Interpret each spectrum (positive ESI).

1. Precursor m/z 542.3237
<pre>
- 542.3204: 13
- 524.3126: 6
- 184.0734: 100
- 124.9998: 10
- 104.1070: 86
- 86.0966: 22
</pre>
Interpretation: Lipid: LPC 20:5 (C28H48NO7P, [M+H]+). Retention 4.9 min.

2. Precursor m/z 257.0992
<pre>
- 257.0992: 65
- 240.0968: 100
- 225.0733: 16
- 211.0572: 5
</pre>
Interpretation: Main product ions: 225.0733 C15H13S+, 211.0572 C14H11S+. Ion C16H17OS+, likely [M+H]+ of C16H16OS; structure open. Retention 4.8 min.
Structure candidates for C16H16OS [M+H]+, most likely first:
3-ethyl-8-methyl-6H-benzo[c]thiochromene 5-oxide, CCc1ccc2c(c1)S(=O)Cc1cc(C)ccc1-2 4%
2,9,9-trimethylthioxanthene 10-oxide, Cc1ccc2c(c1)C(C)(C)c1ccccc1S2=O 3%
CCc1ccc2c(c1)S(=O)c1cc(CC)ccc1-2 (in silico) 3%
none of these 90%

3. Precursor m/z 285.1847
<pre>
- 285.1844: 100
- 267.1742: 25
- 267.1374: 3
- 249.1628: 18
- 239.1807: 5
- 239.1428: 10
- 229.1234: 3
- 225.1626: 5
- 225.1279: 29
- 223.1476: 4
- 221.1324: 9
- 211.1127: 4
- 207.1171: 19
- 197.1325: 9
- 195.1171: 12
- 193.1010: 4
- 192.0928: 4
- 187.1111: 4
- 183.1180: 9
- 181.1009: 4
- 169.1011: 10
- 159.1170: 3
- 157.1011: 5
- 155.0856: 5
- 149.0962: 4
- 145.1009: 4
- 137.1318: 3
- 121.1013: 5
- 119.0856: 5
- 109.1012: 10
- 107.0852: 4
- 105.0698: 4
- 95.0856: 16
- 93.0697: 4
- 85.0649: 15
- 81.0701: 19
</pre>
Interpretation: Ion formula C19H25O2+; adduct and structure open. Retention 4.8 min.
Structure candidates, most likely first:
CC12C=CC(O)CC1=CC=C1C2CCC2(C)C(=O)CCC12 as [M+H]+ 15%
CC12CCC3C(=CC=C4CC(O)CC(O)C43C)C1CCC2=O as [M+H-H2O]+ 4%
formestane, CC12CCC3C(CCC4=C(O)C(=O)CCC43C)C1CCC2=O as [M+H-H2O]+ 4%
none of these 77%

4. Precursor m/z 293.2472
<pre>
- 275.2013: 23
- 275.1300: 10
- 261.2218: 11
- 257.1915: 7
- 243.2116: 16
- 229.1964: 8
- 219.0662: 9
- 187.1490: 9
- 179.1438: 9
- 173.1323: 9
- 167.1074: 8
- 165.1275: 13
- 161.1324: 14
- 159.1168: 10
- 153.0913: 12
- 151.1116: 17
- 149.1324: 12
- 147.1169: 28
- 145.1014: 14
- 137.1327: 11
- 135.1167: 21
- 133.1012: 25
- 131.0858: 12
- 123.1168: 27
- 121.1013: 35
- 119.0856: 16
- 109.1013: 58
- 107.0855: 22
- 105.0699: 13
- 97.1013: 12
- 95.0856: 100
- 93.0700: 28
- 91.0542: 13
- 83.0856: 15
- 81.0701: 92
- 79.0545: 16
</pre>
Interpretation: Assigned ions: 95.0856 C7H11+, 81.0701 C6H9+. Ion C19H33O2+, likely [M+H]+ of C19H32O2; structure open. Likely class: Fatty Acyls. Retention 4.9 min.

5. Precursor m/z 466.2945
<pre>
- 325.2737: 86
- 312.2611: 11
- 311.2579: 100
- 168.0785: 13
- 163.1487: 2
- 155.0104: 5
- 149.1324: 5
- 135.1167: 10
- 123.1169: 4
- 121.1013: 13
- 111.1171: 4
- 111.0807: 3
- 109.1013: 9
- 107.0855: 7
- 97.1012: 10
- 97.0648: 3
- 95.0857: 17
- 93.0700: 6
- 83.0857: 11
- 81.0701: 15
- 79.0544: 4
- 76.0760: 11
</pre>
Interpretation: Fragments: 325.2737 C20H37O3+, 311.2579 C19H35O3+. Fragments are those of a lysophosphatidylethanolamine. Mass fits LPE 17:1, C22H44NO7P, as [M+H]+. The chain is known only by its carbons and double bonds. Retention 5.0 min.

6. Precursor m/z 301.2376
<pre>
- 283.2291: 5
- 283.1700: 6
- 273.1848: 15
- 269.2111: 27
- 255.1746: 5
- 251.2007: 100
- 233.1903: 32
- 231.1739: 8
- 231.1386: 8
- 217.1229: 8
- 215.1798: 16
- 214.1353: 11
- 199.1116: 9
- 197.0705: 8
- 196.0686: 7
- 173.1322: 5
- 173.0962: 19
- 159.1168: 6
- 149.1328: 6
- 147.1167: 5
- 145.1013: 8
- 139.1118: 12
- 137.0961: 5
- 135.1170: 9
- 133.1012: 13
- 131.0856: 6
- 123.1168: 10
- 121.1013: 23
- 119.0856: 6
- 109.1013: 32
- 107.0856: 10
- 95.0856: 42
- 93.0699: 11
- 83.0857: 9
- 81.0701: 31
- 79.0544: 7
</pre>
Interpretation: Main product ions: 269.2111 C16H29O3+, 251.2007 C16H27O2+, 233.1903 C16H25O+, 109.1013 C8H13+, 95.0856 C7H11+, 81.0701 C6H9+. Ion C17H33O4+, likely [M+H]+ of C17H32O4; structure open. Likely class: Fatty Acyls. Retention 4.8 min.
Structure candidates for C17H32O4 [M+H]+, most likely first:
methyl 16-hydroxy-9-oxohexadecanoate, COC(=O)CCCCCCCC(=O)CCCCCCCO 32%
16-methoxy-16-oxohexadecanoic acid, COC(=O)CCCCCCCCCCCCCCC(=O)O 3%
methyl 16-hydroxy-8-oxohexadecanoate, COC(=O)CCCCCCC(=O)CCCCCCCCO 3%
none of these 62%

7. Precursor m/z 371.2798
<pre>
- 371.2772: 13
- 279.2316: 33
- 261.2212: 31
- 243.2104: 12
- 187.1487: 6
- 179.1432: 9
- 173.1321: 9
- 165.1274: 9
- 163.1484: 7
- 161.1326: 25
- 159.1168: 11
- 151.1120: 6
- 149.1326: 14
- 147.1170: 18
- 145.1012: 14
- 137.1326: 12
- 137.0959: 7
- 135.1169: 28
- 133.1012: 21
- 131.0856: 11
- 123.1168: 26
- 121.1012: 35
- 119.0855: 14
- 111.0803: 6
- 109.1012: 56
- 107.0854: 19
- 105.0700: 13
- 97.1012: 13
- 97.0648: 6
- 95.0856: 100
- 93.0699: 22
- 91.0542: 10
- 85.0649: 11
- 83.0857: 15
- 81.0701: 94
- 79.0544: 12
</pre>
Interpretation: Main product ions: 95.0856 C7H11+, 81.0701 C6H9+. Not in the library, but it fragments like MG 18:3 offset by +18.0106 = +H2O. That gives C21H39O5+. Likely change: water added: a hydrated form, or a less dehydrated ion of the same compound. The formula is firmer than the structure. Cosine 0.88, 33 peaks. Retention 4.8 min.

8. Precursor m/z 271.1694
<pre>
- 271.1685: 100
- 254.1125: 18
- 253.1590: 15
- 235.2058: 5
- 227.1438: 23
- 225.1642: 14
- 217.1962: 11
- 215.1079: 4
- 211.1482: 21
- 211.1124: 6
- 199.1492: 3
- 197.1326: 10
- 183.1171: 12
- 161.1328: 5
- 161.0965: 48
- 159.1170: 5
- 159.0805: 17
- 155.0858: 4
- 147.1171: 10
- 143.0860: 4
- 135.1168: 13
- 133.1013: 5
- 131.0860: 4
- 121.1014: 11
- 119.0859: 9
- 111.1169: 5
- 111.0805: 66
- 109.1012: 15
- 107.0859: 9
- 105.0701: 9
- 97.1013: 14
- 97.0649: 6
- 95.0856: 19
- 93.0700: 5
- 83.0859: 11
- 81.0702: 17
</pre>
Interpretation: Ion formula C18H23O2+; adduct and structure open. Retention 4.9 min.

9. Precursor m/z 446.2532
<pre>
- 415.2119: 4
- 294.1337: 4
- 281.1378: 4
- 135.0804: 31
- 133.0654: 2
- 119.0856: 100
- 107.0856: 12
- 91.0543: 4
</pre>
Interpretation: Assigned ions: 294.1337 C15H20NO5+, 135.0804 C9H11O+, 119.0856 C9H11+, 107.0856 C8H11+. Ion C25H36NO6+, likely [M+NH4]+ of C25H32O6; structure open. Retention 4.8 min.
Structure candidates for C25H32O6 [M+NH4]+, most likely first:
Cc1ccc(C2OC(C(O)CO)C3OC(c4ccc(C)c(C)c4)OC(C)C3O2)cc1C 13%
Cc1ccc(C2OC3COC(c4ccc(C(C)C)cc4)OC3C(C(O)CO)O2)cc1C 9%
Cc1ccc(C2OCC3OC(c4ccc(C(C)C)cc4)OC(C(O)CO)C3O2)cc1C 5%
none of these 73%

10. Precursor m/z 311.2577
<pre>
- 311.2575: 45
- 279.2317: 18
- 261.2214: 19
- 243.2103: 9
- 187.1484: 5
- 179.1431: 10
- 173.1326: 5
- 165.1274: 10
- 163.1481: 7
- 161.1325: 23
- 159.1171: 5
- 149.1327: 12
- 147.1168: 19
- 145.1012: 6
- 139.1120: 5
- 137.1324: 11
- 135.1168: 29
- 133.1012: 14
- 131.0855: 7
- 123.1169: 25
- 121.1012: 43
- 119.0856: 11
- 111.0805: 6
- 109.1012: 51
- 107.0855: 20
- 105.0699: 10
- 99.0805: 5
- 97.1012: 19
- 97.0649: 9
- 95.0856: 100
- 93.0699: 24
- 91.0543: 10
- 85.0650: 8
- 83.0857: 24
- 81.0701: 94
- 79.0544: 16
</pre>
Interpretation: Ion formula C19H35O3+; adduct and structure open. Retention 4.9 min.

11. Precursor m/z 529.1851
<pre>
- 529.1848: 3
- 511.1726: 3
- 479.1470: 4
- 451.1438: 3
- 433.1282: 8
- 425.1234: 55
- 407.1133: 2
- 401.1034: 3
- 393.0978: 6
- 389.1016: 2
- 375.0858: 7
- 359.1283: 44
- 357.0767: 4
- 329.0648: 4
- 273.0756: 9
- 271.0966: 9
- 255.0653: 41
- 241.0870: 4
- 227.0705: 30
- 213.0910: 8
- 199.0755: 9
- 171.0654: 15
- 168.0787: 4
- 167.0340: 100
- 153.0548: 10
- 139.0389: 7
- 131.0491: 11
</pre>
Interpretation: Ion C31H29O8+, likely [M+H]+ of C31H28O8; structure open. Retention 5.0 min.

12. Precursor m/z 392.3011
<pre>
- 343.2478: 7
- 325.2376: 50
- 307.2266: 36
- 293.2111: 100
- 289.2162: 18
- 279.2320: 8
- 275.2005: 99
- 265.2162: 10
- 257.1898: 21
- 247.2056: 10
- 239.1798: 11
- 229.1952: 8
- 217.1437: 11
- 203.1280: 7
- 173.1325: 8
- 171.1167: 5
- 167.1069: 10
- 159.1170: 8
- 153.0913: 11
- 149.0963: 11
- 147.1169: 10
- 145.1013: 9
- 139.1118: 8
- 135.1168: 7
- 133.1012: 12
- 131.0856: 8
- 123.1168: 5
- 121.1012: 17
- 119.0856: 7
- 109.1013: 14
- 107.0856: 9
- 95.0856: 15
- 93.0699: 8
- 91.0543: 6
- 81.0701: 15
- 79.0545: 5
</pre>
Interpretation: Ion C20H42NO6+, likely [M+NH4]+ of C20H38O6; structure open. Likely class: Fatty Acyls. Retention 4.9 min.
Structure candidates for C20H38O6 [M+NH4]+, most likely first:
Dimethyl (+/-)-phloionate, COC(=O)CCCCCCCC(O)C(O)CCCCCCCC(=O)OC 20%
none of these 80%

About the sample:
Organisms in the study include: Pseudomonas, Bacillus, Melon
Mass spectrometer: Q Exactive
Sample metadata: material: soil; treatment: uninoculated control
Study: bacterized plants
